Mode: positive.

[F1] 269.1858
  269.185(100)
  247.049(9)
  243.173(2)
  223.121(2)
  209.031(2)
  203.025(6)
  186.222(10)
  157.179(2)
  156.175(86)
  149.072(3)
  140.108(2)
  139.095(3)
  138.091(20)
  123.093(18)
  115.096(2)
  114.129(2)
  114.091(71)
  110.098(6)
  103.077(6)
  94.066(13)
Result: Composition C14H25N2O3+; not identified further. (p = 0.96). Retention time: 80 s.
Peak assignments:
  269.185 C14H25N2O3+ precursor
  156.175 C10H22N+
  138.091 C8H12NO+
  123.093 C7H11N2+
  114.091 C6H12NO+
  110.098 C7H12N+
  103.077 C5H11O2+
  94.066 C6H8N+

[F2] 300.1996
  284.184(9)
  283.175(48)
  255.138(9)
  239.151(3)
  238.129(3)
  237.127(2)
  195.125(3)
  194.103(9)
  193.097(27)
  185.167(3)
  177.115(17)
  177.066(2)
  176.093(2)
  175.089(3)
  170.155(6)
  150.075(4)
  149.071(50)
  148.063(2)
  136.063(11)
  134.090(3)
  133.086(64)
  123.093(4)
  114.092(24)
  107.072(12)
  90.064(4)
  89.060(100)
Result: Composition C12H30NO7+; not identified further. (p = 0.94). Retention time: 81 s.
Peak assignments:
  283.175 C12H27O7+
  170.155 C10H20NO+
  133.086 C6H13O3+
  107.072 C4H11O3+
  89.060 C4H9O2+

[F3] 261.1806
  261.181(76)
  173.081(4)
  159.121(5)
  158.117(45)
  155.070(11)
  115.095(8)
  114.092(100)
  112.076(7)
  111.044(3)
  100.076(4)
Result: C12H25N2O4+; most likely C12H24N2O4 as [M+H]+. No structure assigned. (p = 0.97). Retention time: 81 s.
Ranked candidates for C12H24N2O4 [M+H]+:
  [O-][N+]1(CCOCCN2CCOCC2)CCOCC1 (in silico), p=12%
  not listed, p=88%
Peak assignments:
  261.181 C12H25N2O4+ precursor
  158.117 C8H16NO2+
  114.092 C6H12NO+
  112.076 C6H10NO+
  100.076 C5H10NO+

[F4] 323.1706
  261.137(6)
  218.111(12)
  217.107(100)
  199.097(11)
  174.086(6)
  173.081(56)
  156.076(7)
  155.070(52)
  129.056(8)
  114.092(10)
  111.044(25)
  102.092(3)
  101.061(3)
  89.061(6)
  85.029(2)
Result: Composition C14H27O8+; not identified further. (p = 0.98). Retention time: 81 s.
Peak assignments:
  217.107 C10H17O5+
  129.056 C6H9O3+
  111.044 C6H7O2+
  89.061 C4H9O2+

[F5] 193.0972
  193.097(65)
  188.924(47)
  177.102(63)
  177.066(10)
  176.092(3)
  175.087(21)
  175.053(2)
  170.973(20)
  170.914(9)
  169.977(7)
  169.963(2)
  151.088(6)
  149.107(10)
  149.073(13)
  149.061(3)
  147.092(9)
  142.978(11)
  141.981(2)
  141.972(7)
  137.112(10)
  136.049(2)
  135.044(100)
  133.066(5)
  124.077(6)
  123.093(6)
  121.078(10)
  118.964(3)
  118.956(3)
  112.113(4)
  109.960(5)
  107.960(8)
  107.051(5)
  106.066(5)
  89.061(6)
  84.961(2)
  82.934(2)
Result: Composition C10H13N2O2+; not identified further. (p = 0.97). Retention time: 84 s.
Peak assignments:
  193.097 C10H13N2O2+ precursor
  177.066 C9H9N2O2+
  175.087 C10H11N2O+
  151.088 C8H11N2O+
  149.107 C9H13N2+
  149.073 C8H9N2O+
  147.092 C9H11N2+
  135.044 C8H7O2+
  133.066 C9H9O+
  124.077 C7H10NO+
  123.093 C7H11N2+
  121.078 C7H9N2+
  107.051 C7H7O+
  106.066 C7H8N+

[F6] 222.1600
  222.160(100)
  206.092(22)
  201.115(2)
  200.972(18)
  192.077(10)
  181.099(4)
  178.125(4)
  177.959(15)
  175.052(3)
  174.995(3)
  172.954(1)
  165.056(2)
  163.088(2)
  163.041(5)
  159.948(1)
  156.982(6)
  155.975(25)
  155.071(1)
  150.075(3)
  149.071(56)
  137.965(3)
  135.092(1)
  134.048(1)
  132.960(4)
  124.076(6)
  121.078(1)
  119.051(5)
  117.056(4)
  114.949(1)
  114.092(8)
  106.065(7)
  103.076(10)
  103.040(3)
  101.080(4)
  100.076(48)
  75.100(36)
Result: C12H20N3O+; most likely C12H19N3O as [M+H]+. No structure assigned. (p = 0.94). Retention time: 84 s.
Peak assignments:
  222.160 C12H20N3O+ precursor
  178.125 C11H16NO+
  149.071 C8H9N2O+
  124.076 C7H10NO+
  119.051 C8H7O+
  114.092 C6H12NO+
  106.065 C7H8N+
  100.076 C5H10NO+

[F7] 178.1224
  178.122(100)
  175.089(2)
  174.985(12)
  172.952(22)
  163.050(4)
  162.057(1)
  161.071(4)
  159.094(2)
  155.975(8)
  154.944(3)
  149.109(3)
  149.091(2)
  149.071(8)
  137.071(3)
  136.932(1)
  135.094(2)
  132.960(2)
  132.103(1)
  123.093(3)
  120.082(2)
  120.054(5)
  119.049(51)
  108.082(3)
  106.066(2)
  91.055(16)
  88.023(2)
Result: Composition C11H16NO+; not identified further. (p = 1.00). Retention time: 86 s.
Peak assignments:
  178.122 C11H16NO+ precursor
  120.082 C8H10N+
  119.049 C8H7O+
  108.082 C7H10N+
  91.055 C7H7+

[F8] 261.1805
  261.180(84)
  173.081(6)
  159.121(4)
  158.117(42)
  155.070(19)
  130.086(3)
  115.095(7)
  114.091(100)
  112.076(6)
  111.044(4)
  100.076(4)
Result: C12H25N2O4+; most likely C12H24N2O4 as [M+H]+. No structure assigned. (p = 0.97). Retention time: 87 s.
Ranked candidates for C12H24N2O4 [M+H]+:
  [O-][N+]1(CCOCCN2CCOCC2)CCOCC1 (in silico), p=12%
  not listed, p=88%
Peak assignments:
  261.180 C12H25N2O4+ precursor
  158.117 C8H16NO2+
  114.091 C6H12NO+
  112.076 C6H10NO+
  111.044 C6H7O2+

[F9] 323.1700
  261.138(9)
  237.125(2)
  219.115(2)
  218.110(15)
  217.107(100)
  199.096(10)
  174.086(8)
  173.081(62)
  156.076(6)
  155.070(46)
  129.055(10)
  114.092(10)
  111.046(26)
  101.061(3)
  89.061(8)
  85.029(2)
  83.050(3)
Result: Composition C14H27O8+; not identified further. (p = 0.98). Retention time: 87 s.
Peak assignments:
  217.107 C10H17O5+
  129.055 C6H9O3+
  111.046 C6H7O2+
  89.061 C4H9O2+

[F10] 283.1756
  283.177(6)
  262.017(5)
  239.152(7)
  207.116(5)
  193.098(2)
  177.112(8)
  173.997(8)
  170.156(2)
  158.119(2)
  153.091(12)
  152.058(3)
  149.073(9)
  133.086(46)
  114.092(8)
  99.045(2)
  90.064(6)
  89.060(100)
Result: Best structure, with high confidence: Hexaethylene glycol, OCCOCCOCCOCCOCCOCCO (C12H26O7, [M+H]+). Class: Organooxygen compounds. (p = 0.92). Retention time: 88 s.
Ranked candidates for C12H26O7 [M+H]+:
  Hexaethylene glycol, OCCOCCOCCOCCOCCOCCO, p=92%
  not listed, p=8%
Peak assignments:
  283.177 C12H27O7+ precursor
  177.112 C8H17O4+ (piece *CCOCCOCCOCCO)
  153.091 C9H13O2+
  133.086 C6H13O3+ (piece *CCOCCOCCO)
  89.060 C4H9O2+ (piece *CCOCCO)

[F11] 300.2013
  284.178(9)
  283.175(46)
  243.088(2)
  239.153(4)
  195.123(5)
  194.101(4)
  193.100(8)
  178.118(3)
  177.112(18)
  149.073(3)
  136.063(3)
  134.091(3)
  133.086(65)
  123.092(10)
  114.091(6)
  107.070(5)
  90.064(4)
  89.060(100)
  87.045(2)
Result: Best structure, with high confidence: Hexaethylene glycol, OCCOCCOCCOCCOCCOCCO (C12H26O7, [M+NH4]+). (p = 0.92). Retention time: 92 s.
Ranked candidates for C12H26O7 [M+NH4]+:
  Hexaethylene glycol, OCCOCCOCCOCCOCCOCCO, p=92%
  not listed, p=8%
Peak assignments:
  283.175 C12H27O7+
  195.123 C8H19O5+ (piece *OCCOCCOCCOCCO)
  133.086 C6H13O3+ (piece *CCOCCOCCO)
  107.070 C4H11O3+ (piece *OCCOCCO)
  89.060 C4H9O2+ (piece *CCOCCO)

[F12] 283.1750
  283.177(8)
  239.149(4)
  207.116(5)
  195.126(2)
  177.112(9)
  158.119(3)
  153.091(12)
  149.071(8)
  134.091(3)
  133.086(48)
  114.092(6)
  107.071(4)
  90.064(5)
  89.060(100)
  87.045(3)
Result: [M+H]+ of Hexaethylene glycol (C12H26O7); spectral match. OCCOCCOCCOCCOCCOCCO No standard was run, so an isomer is possible. Co-elutes with F11, which gives this ion as a fragment: possibly formed in the source. Retention time: 94 s.
Peak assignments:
  283.177 C12H27O7+ precursor
  239.149 C10H23O6+
  177.112 C8H17O4+ (piece *CCOCCOCCOCCO)
  133.086 C6H13O3+ (piece *CCOCCOCCO)
  89.060 C4H9O2+ (piece *CCOCCO)
  87.045 C4H7O2+

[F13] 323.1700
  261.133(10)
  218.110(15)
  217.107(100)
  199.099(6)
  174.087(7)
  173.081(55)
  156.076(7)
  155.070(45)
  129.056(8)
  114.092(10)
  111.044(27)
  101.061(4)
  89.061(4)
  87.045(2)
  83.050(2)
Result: Composition C14H27O8+; not identified further. (p = 0.98). Retention time: 96 s.
Peak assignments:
  261.133 C12H21O6+
  217.107 C10H17O5+
  129.056 C6H9O3+
  111.044 C6H7O2+
  101.061 C5H9O2+
  89.061 C4H9O2+

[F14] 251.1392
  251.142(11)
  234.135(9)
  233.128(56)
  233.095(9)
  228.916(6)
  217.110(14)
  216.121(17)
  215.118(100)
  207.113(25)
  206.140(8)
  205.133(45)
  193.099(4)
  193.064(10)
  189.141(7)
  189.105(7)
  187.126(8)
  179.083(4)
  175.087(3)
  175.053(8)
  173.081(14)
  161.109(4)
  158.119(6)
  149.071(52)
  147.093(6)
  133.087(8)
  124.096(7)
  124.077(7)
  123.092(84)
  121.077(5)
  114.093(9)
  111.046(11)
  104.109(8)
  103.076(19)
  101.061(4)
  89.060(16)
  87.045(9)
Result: C13H19N2O3+; most likely C13H18N2O3 as [M+H]+. No structure assigned. (p = 0.91). Retention time: 100 s.
Peak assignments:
  251.142 C13H19N2O3+ precursor
  233.128 C13H17N2O2+
  215.118 C13H15N2O+
  207.113 C11H15N2O2+
  205.133 C12H17N2O+
  189.105 C11H13N2O+
  158.119 C8H16NO2+
  149.071 C8H9N2O+
  147.093 C9H11N2+
  124.077 C7H10NO+
  123.092 C7H11N2+
  121.077 C7H9N2+
  114.093 C6H12NO+
  111.046 C6H7O2+
  104.109 C5H14NO+
  103.076 C5H11O2+
  87.045 C4H7O2+

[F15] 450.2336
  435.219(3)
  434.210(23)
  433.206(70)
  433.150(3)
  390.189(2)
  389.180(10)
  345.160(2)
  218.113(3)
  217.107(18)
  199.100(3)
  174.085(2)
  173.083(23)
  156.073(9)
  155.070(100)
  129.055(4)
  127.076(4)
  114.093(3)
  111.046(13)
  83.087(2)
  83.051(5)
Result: Composition C20H36NO10+; not identified further. (p = 0.99). Retention time: 101 s.
Peak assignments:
  433.206 C20H33O10+
  389.180 C18H29O9+
  217.107 C10H17O5+
  129.055 C6H9O3+
  127.076 C7H11O2+
  111.046 C6H7O2+
  83.051 C5H7O+

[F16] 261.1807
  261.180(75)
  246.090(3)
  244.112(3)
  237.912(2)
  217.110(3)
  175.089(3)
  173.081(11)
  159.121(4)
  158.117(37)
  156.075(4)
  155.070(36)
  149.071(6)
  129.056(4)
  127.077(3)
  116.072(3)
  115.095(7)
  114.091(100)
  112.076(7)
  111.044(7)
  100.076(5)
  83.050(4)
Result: C12H25N2O4+; most likely C12H24N2O4 as [M+H]+. No structure assigned. (p = 0.94). Retention time: 102 s.
Ranked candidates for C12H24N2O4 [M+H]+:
  [O-][N+]1(CCOCCN2CCOCC2)CCOCC1 (in silico), p=12%
  not listed, p=88%
Peak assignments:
  261.180 C12H25N2O4+ precursor
  158.117 C8H16NO2+
  114.091 C6H12NO+
  112.076 C6H10NO+
  111.044 C6H7O2+
  100.076 C5H10NO+

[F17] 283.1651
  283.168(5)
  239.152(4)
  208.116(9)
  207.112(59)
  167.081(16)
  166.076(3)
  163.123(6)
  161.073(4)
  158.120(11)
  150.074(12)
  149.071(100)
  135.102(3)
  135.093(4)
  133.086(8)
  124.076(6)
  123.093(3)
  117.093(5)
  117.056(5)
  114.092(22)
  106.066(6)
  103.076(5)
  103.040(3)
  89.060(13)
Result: C14H23N2O4+; most likely C14H22N2O4 as [M+H]+. No structure assigned. Class: Benzene and substituted derivatives. (p = 0.97). Retention time: 103 s.
Peak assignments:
  283.168 C14H23N2O4+ precursor
  207.112 C11H15N2O2+
  167.081 C8H11N2O2+
  163.123 C10H15N2+
  158.120 C8H16NO2+
  149.071 C8H9N2O+
  135.093 C8H11N2+
  124.076 C7H10NO+
  117.093 C6H13O2+
  117.056 C5H9O3+
  114.092 C6H12NO+
  106.066 C7H8N+
  103.076 C5H11O2+

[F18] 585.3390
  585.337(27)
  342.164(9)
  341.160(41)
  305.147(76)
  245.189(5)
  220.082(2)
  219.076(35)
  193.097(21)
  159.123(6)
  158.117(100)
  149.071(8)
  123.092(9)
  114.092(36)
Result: Unknown. Retention time: 107 s.

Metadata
Source: Homo sapiens
Instrument: Q Exactive
Study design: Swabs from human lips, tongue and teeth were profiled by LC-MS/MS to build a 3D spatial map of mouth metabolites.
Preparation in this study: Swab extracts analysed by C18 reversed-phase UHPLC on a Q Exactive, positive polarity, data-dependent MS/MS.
Method: C18 RP-UHPLC, Q Exactive, positive mode
Material: mouth swab
Study: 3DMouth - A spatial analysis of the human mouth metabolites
